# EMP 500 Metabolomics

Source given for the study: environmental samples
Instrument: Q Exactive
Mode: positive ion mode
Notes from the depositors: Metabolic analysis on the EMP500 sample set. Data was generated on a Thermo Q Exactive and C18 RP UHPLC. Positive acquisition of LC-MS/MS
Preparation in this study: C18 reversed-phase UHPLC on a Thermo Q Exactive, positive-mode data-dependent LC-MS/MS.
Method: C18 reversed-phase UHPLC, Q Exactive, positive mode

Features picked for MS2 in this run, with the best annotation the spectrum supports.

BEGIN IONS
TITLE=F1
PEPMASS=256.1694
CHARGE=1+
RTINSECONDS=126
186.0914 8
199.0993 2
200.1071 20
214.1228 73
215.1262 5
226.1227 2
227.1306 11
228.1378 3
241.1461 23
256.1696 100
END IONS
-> The ion is C17H22NO+. Estimated probability 1.00.
Peak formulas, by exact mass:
  m/z 186.0914 C12H12NO+ (C5H10 lost)
  m/z 200.1071 C13H14NO+ (C4H8 lost)
  m/z 214.1228 C14H16NO+ (C3H6 lost)
  m/z 227.1306 C15H17NO+•
  m/z 228.1378 C15H18NO+ (C2H4 lost)
  m/z 241.1461 C16H19NO+•
  m/z 256.1696 precursor

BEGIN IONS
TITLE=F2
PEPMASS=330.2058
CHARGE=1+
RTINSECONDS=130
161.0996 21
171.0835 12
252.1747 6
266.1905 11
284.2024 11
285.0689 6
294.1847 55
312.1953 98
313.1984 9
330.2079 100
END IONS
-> Likely formula C20H27NO3 ([M+H]+, ion C20H28NO3+). Estimated probability 0.93.
Peak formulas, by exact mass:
  m/z 252.1747 C18H22N+ (C2H6O3 lost)
  m/z 266.1905 C19H24N+ (CH2O2 + H2O lost)
  m/z 284.2024 C19H26NO+ (CH2O2 lost)
  m/z 294.1847 C20H24NO+ (2 H2O lost)
  m/z 312.1953 C20H26NO2+ (H2O lost)
  m/z 330.2079 precursor

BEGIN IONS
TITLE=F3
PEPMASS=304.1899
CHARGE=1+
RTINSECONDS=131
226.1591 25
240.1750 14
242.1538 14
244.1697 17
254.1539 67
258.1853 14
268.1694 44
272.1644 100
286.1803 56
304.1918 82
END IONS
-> Best ion formula, uncertain: C18H26NO3+. Estimated probability 0.82.
Peak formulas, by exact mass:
  m/z 226.1591 C16H20N+ (C2H6O3 lost)
  m/z 240.1750 C17H22N+ (CH2O2 + H2O lost)
  m/z 242.1538 C16H20NO+ (C2H6O2 lost)
  m/z 244.1697 C16H22NO+ (C2H4O2 lost)
  m/z 254.1539 C17H20NO+ (CH6O2 lost)
  m/z 258.1853 C17H24NO+ (CH2O2 lost)
  m/z 268.1694 C18H22NO+ (2 H2O lost)
  m/z 272.1644 C17H22NO2+ (CH4O lost)
  m/z 286.1803 C18H24NO2+ (H2O lost)
  m/z 304.1918 precursor

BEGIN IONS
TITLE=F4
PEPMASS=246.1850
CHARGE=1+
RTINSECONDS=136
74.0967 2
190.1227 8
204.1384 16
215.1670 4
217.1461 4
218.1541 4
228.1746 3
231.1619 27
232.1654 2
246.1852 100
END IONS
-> The ion is C16H24NO+. Estimated probability 1.00.
Peak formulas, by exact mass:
  m/z 74.0967 C4H12N+
  m/z 190.1227 C12H16NO+ (C4H8 lost)
  m/z 204.1384 C13H18NO+ (C3H6 lost)
  m/z 215.1670 C15H21N+•
  m/z 217.1461 C14H19NO+•
  m/z 218.1541 C14H20NO+ (C2H4 lost)
  m/z 228.1746 C16H22N+ (H2O lost)
  m/z 231.1619 C15H21NO+•
  m/z 246.1852 precursor

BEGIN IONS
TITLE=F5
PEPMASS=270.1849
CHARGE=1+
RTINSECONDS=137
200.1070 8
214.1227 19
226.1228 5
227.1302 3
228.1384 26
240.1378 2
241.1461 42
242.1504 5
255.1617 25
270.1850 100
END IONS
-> Likely formula C18H23NO ([M+H]+, ion C18H24NO+). Estimated probability 0.83.
Peak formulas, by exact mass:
  m/z 200.1070 C13H14NO+ (C5H10 lost)
  m/z 214.1227 C14H16NO+ (C4H8 lost)
  m/z 226.1228 C15H16NO+ (C3H8 lost)
  m/z 228.1384 C15H18NO+ (C3H6 lost)
  m/z 240.1378 C16H18NO+ (C2H6 lost)
  m/z 241.1461 C16H19NO+•
  m/z 255.1617 C17H21NO+•
  m/z 270.1850 precursor

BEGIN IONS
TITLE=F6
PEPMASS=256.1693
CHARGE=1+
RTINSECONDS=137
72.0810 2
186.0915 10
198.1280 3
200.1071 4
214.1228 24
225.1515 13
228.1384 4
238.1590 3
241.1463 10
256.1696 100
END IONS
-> The ion is C17H22NO+. Estimated probability 1.00.
Peak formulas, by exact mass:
  m/z 72.0810 C4H10N+
  m/z 186.0915 C12H12NO+ (C5H10 lost)
  m/z 198.1280 C14H16N+ (C3H6O lost)
  m/z 200.1071 C13H14NO+ (C4H8 lost)
  m/z 214.1228 C14H16NO+ (C3H6 lost)
  m/z 225.1515 C16H19N+•
  m/z 228.1384 C15H18NO+ (C2H4 lost)
  m/z 238.1590 C17H20N+ (H2O lost)
  m/z 241.1463 C16H19NO+•
  m/z 256.1696 precursor

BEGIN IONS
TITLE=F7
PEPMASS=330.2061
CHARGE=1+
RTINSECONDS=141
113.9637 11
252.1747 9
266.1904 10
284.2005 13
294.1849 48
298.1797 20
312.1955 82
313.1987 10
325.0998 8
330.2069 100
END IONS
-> Likely formula C20H27NO3 ([M+H]+, ion C20H28NO3+). Estimated probability 0.94.
Peak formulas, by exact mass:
  m/z 252.1747 C18H22N+ (C2H6O3 lost)
  m/z 266.1904 C19H24N+ (CH2O2 + H2O lost)
  m/z 284.2005 C19H26NO+ (CH2O2 lost)
  m/z 294.1849 C20H24NO+ (2 H2O lost)
  m/z 298.1797 C19H24NO2+ (CH4O lost)
  m/z 312.1955 C20H26NO2+ (H2O lost)
  m/z 330.2069 precursor

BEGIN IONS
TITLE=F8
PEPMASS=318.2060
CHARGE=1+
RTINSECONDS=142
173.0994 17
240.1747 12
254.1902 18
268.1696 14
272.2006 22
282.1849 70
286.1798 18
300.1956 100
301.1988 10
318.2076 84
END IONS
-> The ion is C19H28NO3+. Estimated probability 1.00.
Peak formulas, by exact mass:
  m/z 240.1747 C17H22N+ (C2H6O3 lost)
  m/z 254.1902 C18H24N+ (CH2O2 + H2O lost)
  m/z 268.1696 C18H22NO+ (CH6O2 lost)
  m/z 272.2006 C18H26NO+ (CH2O2 lost)
  m/z 282.1849 C19H24NO+ (2 H2O lost)
  m/z 286.1798 C18H24NO2+ (CH4O lost)
  m/z 300.1956 C19H26NO2+ (H2O lost)
  m/z 318.2076 precursor

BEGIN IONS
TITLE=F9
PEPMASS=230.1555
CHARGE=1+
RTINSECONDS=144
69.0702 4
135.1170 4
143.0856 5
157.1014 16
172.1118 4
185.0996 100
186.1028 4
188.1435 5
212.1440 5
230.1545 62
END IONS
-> No annotation.

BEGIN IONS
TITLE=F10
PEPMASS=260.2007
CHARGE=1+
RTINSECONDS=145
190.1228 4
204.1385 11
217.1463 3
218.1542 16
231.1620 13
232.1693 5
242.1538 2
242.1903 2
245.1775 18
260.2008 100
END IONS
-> The ion is C17H26NO+. Estimated probability 1.00.
Peak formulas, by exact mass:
  m/z 190.1228 C12H16NO+ (C5H10 lost)
  m/z 204.1385 C13H18NO+ (C4H8 lost)
  m/z 217.1463 C14H19NO+•
  m/z 218.1542 C14H20NO+ (C3H6 lost)
  m/z 231.1620 C15H21NO+•
  m/z 232.1693 C15H22NO+ (C2H4 lost)
  m/z 242.1903 C17H24N+ (H2O lost)
  m/z 245.1775 C16H23NO+•
  m/z 260.2008 precursor

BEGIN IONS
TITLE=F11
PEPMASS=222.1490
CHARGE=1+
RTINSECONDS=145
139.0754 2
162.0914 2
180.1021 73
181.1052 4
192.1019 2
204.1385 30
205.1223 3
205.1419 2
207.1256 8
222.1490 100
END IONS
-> The ion is C13H20NO2+. Estimated probability 1.00.
Peak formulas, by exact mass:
  m/z 180.1021 C10H14NO2+ (C3H6 lost)
  m/z 204.1385 C13H18NO+ (H2O lost)
  m/z 205.1223 C13H17O2+ (NH3 lost)
  m/z 207.1256 C12H17NO2+•
  m/z 222.1490 precursor

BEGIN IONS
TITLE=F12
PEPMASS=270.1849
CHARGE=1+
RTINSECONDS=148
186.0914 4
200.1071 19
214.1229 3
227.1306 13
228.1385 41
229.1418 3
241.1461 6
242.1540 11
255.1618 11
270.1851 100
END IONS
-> The ion is C18H24NO+. Estimated probability 0.99.
Peak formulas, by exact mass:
  m/z 186.0914 C12H12NO+ (C6H12 lost)
  m/z 200.1071 C13H14NO+ (C5H10 lost)
  m/z 214.1229 C14H16NO+ (C4H8 lost)
  m/z 227.1306 C15H17NO+•
  m/z 228.1385 C15H18NO+ (C3H6 lost)
  m/z 241.1461 C16H19NO+•
  m/z 242.1540 C16H20NO+ (C2H4 lost)
  m/z 255.1618 C17H21NO+•
  m/z 270.1851 precursor

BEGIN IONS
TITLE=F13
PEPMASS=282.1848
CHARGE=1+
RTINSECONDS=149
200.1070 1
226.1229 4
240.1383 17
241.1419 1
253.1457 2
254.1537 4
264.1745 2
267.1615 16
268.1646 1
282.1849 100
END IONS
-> Likely formula C19H23NO ([M+H]+, ion C19H24NO+). Estimated probability 0.71.
Peak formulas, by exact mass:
  m/z 200.1070 C13H14NO+ (C6H10 lost)
  m/z 226.1229 C15H16NO+ (C4H8 lost)
  m/z 240.1383 C16H18NO+ (C3H6 lost)
  m/z 253.1457 C17H19NO+•
  m/z 254.1537 C17H20NO+ (C2H4 lost)
  m/z 264.1745 C19H22N+ (H2O lost)
  m/z 267.1615 C18H21NO+•
  m/z 282.1849 precursor

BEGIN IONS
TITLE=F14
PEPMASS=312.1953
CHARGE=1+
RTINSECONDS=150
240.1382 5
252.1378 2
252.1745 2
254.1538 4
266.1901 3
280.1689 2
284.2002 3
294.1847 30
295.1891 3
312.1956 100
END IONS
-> Best ion formula, uncertain: C20H26NO2+. Estimated probability 0.79.
Peak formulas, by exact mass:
  m/z 240.1382 C16H18NO+ (C4H8O lost)
  m/z 252.1378 C17H18NO+ (C3H8O lost)
  m/z 252.1745 C18H22N+ (C2H4O2 lost)
  m/z 254.1538 C17H20NO+ (C3H6O lost)
  m/z 266.1901 C19H24N+ (CH2O2 lost)
  m/z 280.1689 C19H22NO+ (CH4O lost)
  m/z 284.2002 C19H26NO+ (CO lost)
  m/z 294.1847 C20H24NO+ (H2O lost)
  m/z 312.1956 precursor

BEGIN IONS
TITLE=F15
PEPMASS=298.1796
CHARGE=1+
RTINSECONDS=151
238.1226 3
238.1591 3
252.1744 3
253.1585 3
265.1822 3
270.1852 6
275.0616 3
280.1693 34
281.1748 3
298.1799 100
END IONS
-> Likely formula C19H23NO2 ([M+H]+, ion C19H24NO2+). Estimated probability 0.79.
Peak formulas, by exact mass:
  m/z 238.1226 C16H16NO+ (C3H8O lost)
  m/z 238.1591 C17H20N+ (C2H4O2 lost)
  m/z 252.1744 C18H22N+ (CH2O2 lost)
  m/z 253.1585 C18H21O+ (CH3NO lost)
  m/z 270.1852 C18H24NO+ (CO lost)
  m/z 280.1693 C19H22NO+ (H2O lost)
  m/z 298.1799 precursor

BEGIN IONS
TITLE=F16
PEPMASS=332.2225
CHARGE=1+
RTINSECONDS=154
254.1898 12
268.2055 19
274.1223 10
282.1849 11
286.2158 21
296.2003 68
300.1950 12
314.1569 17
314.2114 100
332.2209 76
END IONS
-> The ion is C20H30NO3+. Estimated probability 0.99.
Peak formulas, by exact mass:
  m/z 254.1898 C18H24N+ (C2H6O3 lost)
  m/z 268.2055 C19H26N+ (CH2O2 + H2O lost)
  m/z 282.1849 C19H24NO+ (CH6O2 lost)
  m/z 286.2158 C19H28NO+ (CH2O2 lost)
  m/z 296.2003 C20H26NO+ (2 H2O lost)
  m/z 300.1950 C19H26NO2+ (CH4O lost)
  m/z 314.2114 C20H28NO2+ (H2O lost)
  m/z 332.2209 precursor

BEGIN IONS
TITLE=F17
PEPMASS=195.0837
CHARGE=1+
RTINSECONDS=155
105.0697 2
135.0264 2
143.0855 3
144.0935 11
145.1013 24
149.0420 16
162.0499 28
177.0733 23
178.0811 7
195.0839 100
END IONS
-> The ion is C11H15OS+. Estimated probability 1.00.
Peak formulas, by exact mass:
  m/z 105.0697 C8H9+ (C3H6OS lost)
  m/z 135.0264 C8H7S+ (C3H8O lost)
  m/z 143.0855 C11H11+ (H4OS lost)
  m/z 144.0935 C11H12+•
  m/z 145.1013 C11H13+ (H2OS lost)
  m/z 149.0420 C9H9S+ (C2H6O lost)
  m/z 162.0499 C10H10S+•
  m/z 177.0733 C11H13S+ (H2O lost)
  m/z 178.0811 C11H14S+•
  m/z 195.0839 precursor

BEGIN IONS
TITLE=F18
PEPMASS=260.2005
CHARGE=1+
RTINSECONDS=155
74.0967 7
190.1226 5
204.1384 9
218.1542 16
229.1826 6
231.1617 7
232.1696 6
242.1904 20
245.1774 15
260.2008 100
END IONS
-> The ion is C17H26NO+. Estimated probability 1.00.
Peak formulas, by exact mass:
  m/z 74.0967 C4H12N+
  m/z 190.1226 C12H16NO+ (C5H10 lost)
  m/z 204.1384 C13H18NO+ (C4H8 lost)
  m/z 218.1542 C14H20NO+ (C3H6 lost)
  m/z 229.1826 C16H23N+•
  m/z 231.1617 C15H21NO+•
  m/z 232.1696 C15H22NO+ (C2H4 lost)
  m/z 242.1904 C17H24N+ (H2O lost)
  m/z 245.1774 C16H23NO+•
  m/z 260.2008 precursor

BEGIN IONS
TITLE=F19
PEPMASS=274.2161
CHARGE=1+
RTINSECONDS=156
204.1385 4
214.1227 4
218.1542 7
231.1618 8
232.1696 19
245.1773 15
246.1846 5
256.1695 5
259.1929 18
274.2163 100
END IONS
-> The ion is C18H28NO+. Estimated probability 0.98.
Peak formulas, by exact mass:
  m/z 204.1385 C13H18NO+ (C5H10 lost)
  m/z 218.1542 C14H20NO+ (C4H8 lost)
  m/z 231.1618 C15H21NO+•
  m/z 232.1696 C15H22NO+ (C3H6 lost)
  m/z 245.1773 C16H23NO+•
  m/z 246.1846 C16H24NO+ (C2H4 lost)
  m/z 259.1929 C17H25NO+•
  m/z 274.2163 precursor

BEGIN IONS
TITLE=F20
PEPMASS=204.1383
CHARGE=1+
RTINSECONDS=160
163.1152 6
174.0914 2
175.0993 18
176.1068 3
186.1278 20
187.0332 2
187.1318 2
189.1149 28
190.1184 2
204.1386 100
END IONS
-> The ion is C13H18NO+. Estimated probability 0.99.
Peak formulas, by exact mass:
  m/z 174.0914 C11H12NO+ (C2H6 lost)
  m/z 175.0993 C11H13NO+•
  m/z 176.1068 C11H14NO+ (C2H4 lost)
  m/z 186.1278 C13H16N+ (H2O lost)
  m/z 189.1149 C12H15NO+•
  m/z 204.1386 precursor

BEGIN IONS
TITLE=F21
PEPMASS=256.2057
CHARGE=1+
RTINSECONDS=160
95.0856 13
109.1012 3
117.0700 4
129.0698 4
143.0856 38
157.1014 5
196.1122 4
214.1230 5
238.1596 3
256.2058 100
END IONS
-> The ion is C18H26N+. Estimated probability 1.00.
Peak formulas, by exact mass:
  m/z 95.0856 C7H11+
  m/z 109.1012 C8H13+
  m/z 117.0700 C9H9+
  m/z 129.0698 C10H9+
  m/z 143.0856 C11H11+
  m/z 157.1014 C12H13+ (C6H13N lost)
  m/z 256.2058 precursor

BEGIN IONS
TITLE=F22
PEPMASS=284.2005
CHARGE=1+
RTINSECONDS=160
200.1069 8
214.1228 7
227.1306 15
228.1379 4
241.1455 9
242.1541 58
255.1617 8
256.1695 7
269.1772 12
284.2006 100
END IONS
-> The ion is C19H26NO+. Estimated probability 0.99.
Peak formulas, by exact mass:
  m/z 200.1069 C13H14NO+ (C6H12 lost)
  m/z 214.1228 C14H16NO+ (C5H10 lost)
  m/z 227.1306 C15H17NO+•
  m/z 228.1379 C15H18NO+ (C4H8 lost)
  m/z 241.1455 C16H19NO+•
  m/z 242.1541 C16H20NO+ (C3H6 lost)
  m/z 255.1617 C17H21NO+•
  m/z 256.1695 C17H22NO+ (C2H4 lost)
  m/z 269.1772 C18H23NO+•
  m/z 284.2006 precursor

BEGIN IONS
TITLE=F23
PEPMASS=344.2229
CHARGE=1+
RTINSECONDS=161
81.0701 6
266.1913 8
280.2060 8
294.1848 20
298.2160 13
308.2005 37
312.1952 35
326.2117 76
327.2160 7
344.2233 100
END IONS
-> Likely formula C21H29NO3 ([M+H]+, ion C21H30NO3+). Estimated probability 0.95.
Peak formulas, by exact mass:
  m/z 81.0701 C6H9+
  m/z 266.1913 C19H24N+ (C2H6O3 lost)
  m/z 280.2060 C20H26N+ (CH2O2 + H2O lost)
  m/z 294.1848 C20H24NO+ (CH6O2 lost)
  m/z 298.2160 C20H28NO+ (CH2O2 lost)
  m/z 308.2005 C21H26NO+ (2 H2O lost)
  m/z 312.1952 C20H26NO2+ (CH4O lost)
  m/z 326.2117 C21H28NO2+ (H2O lost)
  m/z 344.2233 precursor

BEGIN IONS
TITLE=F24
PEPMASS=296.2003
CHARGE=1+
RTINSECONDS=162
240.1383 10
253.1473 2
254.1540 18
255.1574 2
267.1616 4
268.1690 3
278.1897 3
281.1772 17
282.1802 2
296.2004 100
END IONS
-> The ion is C20H26NO+. Estimated probability 0.99.
Peak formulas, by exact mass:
  m/z 240.1383 C16H18NO+ (C4H8 lost)
  m/z 253.1473 C17H19NO+•
  m/z 254.1540 C17H20NO+ (C3H6 lost)
  m/z 267.1616 C18H21NO+•
  m/z 268.1690 C18H22NO+ (C2H4 lost)
  m/z 278.1897 C20H24N+ (H2O lost)
  m/z 281.1772 C19H23NO+•
  m/z 296.2004 precursor

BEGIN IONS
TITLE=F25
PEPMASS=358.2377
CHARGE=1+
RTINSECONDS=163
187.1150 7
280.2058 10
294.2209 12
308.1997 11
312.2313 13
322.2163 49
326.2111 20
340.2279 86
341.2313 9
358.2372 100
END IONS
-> Likely formula C22H31NO3 ([M+H]+, ion C22H32NO3+). Estimated probability 0.83.
Structure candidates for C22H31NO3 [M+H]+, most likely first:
  Epostane, CC1(O)CCC2C3CCC45OC4(C)C(O)=C(C#N)CC5(C)C3CCC21C 0.23
  other 0.77
Peak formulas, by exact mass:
  m/z 280.2058 C20H26N+ (C2H6O3 lost)
  m/z 294.2209 C21H28N+ (CH2O2 + H2O lost)
  m/z 308.1997 C21H26NO+ (CH6O2 lost)
  m/z 312.2313 C21H30NO+ (CH2O2 lost)
  m/z 322.2163 C22H28NO+ (2 H2O lost)
  m/z 326.2111 C21H28NO2+ (CH4O lost)
  m/z 340.2279 C22H30NO2+ (H2O lost)
  m/z 358.2372 precursor

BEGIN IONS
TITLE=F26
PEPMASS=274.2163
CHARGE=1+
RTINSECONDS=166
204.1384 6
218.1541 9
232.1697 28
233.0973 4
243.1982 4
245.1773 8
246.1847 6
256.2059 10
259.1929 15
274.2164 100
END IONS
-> Likely formula C18H27NO ([M+H]+, ion C18H28NO+). Estimated probability 0.89.
Peak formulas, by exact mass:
  m/z 204.1384 C13H18NO+ (C5H10 lost)
  m/z 218.1541 C14H20NO+ (C4H8 lost)
  m/z 232.1697 C15H22NO+ (C3H6 lost)
  m/z 243.1982 C17H25N+•
  m/z 245.1773 C16H23NO+•
  m/z 246.1847 C16H24NO+ (C2H4 lost)
  m/z 256.2059 C18H26N+ (H2O lost)
  m/z 259.1929 C17H25NO+•
  m/z 274.2164 precursor

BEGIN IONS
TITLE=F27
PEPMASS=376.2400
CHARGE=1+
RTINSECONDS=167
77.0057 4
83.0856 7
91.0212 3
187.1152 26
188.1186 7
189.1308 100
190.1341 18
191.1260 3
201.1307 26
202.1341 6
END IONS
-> Not annotated.

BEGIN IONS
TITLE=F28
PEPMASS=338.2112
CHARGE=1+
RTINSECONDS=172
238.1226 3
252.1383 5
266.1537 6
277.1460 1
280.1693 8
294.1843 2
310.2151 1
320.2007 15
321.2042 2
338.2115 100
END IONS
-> Likely formula C22H27NO2 ([M+H]+, ion C22H28NO2+). Estimated probability 0.86.
Peak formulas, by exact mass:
  m/z 238.1226 C16H16NO+
  m/z 252.1383 C17H18NO+ (C5H10O lost)
  m/z 266.1537 C18H20NO+ (C4H8O lost)
  m/z 280.1693 C19H22NO+ (C3H6O lost)
  m/z 294.1843 C20H24NO+ (C2H4O lost)
  m/z 310.2151 C21H28NO+ (CO lost)
  m/z 320.2007 C22H26NO+ (H2O lost)
  m/z 338.2115 precursor

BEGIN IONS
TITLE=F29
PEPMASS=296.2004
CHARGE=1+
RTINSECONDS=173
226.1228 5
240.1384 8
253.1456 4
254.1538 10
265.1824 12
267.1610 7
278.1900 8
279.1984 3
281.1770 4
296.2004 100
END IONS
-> The ion is C20H26NO+. Estimated probability 0.99.
Peak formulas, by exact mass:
  m/z 226.1228 C15H16NO+ (C5H10 lost)
  m/z 240.1384 C16H18NO+ (C4H8 lost)
  m/z 253.1456 C17H19NO+•
  m/z 254.1538 C17H20NO+ (C3H6 lost)
  m/z 265.1824 C19H23N+•
  m/z 267.1610 C18H21NO+•
  m/z 278.1900 C20H24N+ (H2O lost)
  m/z 279.1984 C20H25N+•
  m/z 281.1770 C19H23NO+•
  m/z 296.2004 precursor

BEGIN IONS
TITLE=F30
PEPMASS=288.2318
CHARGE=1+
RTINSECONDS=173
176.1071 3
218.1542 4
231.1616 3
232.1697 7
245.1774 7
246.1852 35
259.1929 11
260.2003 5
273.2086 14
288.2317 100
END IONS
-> Likely formula C19H29NO ([M+H]+, ion C19H30NO+). Estimated probability 0.87.
Peak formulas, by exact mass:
  m/z 176.1071 C11H14NO+
  m/z 218.1542 C14H20NO+ (C5H10 lost)
  m/z 232.1697 C15H22NO+ (C4H8 lost)
  m/z 245.1774 C16H23NO+•
  m/z 246.1852 C16H24NO+ (C3H6 lost)
  m/z 259.1929 C17H25NO+•
  m/z 260.2003 C17H26NO+ (C2H4 lost)
  m/z 273.2086 C18H27NO+•
  m/z 288.2317 precursor

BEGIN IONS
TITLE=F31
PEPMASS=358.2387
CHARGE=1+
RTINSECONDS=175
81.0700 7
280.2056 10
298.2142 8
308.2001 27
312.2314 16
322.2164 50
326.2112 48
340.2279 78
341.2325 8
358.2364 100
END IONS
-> Likely formula C22H31NO3 ([M+H]+, ion C22H32NO3+). Estimated probability 0.83.
Structure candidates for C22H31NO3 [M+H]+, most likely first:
  Epostane, CC1(O)CCC2C3CCC45OC4(C)C(O)=C(C#N)CC5(C)C3CCC21C 0.23
  other 0.77
Peak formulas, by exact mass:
  m/z 81.0700 C6H9+
  m/z 280.2056 C20H26N+ (C2H6O3 lost)
  m/z 308.2001 C21H26NO+ (CH6O2 lost)
  m/z 312.2314 C21H30NO+ (CH2O2 lost)
  m/z 322.2164 C22H28NO+ (2 H2O lost)
  m/z 326.2112 C21H28NO2+ (CH4O lost)
  m/z 340.2279 C22H30NO2+ (H2O lost)
  m/z 358.2364 precursor

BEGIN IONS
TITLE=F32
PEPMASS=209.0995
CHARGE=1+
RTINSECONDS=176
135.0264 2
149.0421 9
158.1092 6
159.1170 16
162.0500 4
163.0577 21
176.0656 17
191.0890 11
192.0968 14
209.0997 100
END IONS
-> The ion is C12H17OS+. Estimated probability 0.99.
Peak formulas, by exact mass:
  m/z 135.0264 C8H7S+ (C4H10O lost)
  m/z 149.0421 C9H9S+ (C3H8O lost)
  m/z 158.1092 C12H14+•
  m/z 159.1170 C12H15+ (H2OS lost)
  m/z 162.0500 C10H10S+•
  m/z 163.0577 C10H11S+ (C2H6O lost)
  m/z 176.0656 C11H12S+•
  m/z 191.0890 C12H15S+ (H2O lost)
  m/z 192.0968 C12H16S+•
  m/z 209.0997 precursor

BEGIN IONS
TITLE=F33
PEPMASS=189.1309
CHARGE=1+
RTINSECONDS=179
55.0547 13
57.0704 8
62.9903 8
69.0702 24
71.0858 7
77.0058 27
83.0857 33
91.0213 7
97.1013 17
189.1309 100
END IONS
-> Likely formula C10H20OS ([M+H]+, ion C10H21OS+). Estimated probability 0.91.
Peak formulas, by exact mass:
  m/z 55.0547 C4H7+
  m/z 57.0704 C4H9+
  m/z 62.9903 CH3OS+
  m/z 69.0702 C5H9+
  m/z 71.0858 C5H11+
  m/z 77.0058 C2H5OS+
  m/z 83.0857 C6H11+
  m/z 91.0213 C3H7OS+ (C7H14 lost)
  m/z 97.1013 C7H13+ (C3H8OS lost)
  m/z 189.1309 precursor

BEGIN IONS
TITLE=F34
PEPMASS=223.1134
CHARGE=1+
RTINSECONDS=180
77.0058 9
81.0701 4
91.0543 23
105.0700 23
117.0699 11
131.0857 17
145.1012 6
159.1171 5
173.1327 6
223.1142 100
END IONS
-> The ion is C11H20NaOS+. This ion alone may not settle the call. Estimated probability 0.97.
Peak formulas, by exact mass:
  m/z 77.0058 C2H5OS+
  m/z 81.0701 C6H9+
  m/z 91.0543 C7H7+
  m/z 105.0700 C8H9+
  m/z 223.1142 precursor

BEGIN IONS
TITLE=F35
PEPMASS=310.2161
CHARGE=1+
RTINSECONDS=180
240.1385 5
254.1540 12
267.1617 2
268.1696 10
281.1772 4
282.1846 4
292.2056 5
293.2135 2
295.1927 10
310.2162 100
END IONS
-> Likely formula C21H27NO ([M+H]+, ion C21H28NO+). Estimated probability 0.86.
Structure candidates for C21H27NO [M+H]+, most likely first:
  Pseudopteroxazole, CC(C)=CC1CC(C)C2CCC(C)c3c2c1c(C)c1ncoc31 0.11
  other 0.89
Peak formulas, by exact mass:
  m/z 240.1385 C16H18NO+ (C5H10 lost)
  m/z 254.1540 C17H20NO+ (C4H8 lost)
  m/z 267.1617 C18H21NO+•
  m/z 268.1696 C18H22NO+ (C3H6 lost)
  m/z 281.1772 C19H23NO+•
  m/z 282.1846 C19H24NO+ (C2H4 lost)
  m/z 292.2056 C21H26N+ (H2O lost)
  m/z 293.2135 C21H27N+•
  m/z 295.1927 C20H25NO+•
  m/z 310.2162 precursor

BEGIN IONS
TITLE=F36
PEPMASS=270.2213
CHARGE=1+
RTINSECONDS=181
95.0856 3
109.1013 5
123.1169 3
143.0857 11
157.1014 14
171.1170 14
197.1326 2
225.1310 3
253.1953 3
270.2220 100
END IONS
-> The ion is C19H28N+. Estimated probability 0.95.
Peak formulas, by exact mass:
  m/z 95.0856 C7H11+
  m/z 109.1013 C8H13+
  m/z 123.1169 C9H15+
  m/z 143.0857 C11H11+
  m/z 157.1014 C12H13+
  m/z 171.1170 C13H15+ (C6H13N lost)
  m/z 197.1326 C15H17+ (C4H11N lost)
  m/z 253.1953 C19H25+ (NH3 lost)
  m/z 270.2220 precursor

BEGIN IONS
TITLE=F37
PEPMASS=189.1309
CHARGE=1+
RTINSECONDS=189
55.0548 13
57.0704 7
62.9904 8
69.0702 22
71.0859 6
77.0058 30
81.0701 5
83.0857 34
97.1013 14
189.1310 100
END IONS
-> Likely formula C10H20OS ([M+H]+, ion C10H21OS+). Estimated probability 0.91.
Peak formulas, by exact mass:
  m/z 55.0548 C4H7+
  m/z 57.0704 C4H9+
  m/z 62.9904 CH3OS+
  m/z 69.0702 C5H9+
  m/z 71.0859 C5H11+
  m/z 77.0058 C2H5OS+
  m/z 81.0701 C6H9+
  m/z 83.0857 C6H11+
  m/z 97.1013 C7H13+ (C3H8OS lost)
  m/z 189.1310 precursor

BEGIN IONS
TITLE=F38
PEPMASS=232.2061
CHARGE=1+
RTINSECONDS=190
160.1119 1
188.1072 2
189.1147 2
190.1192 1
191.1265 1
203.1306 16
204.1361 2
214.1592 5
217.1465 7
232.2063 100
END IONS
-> Unknown.
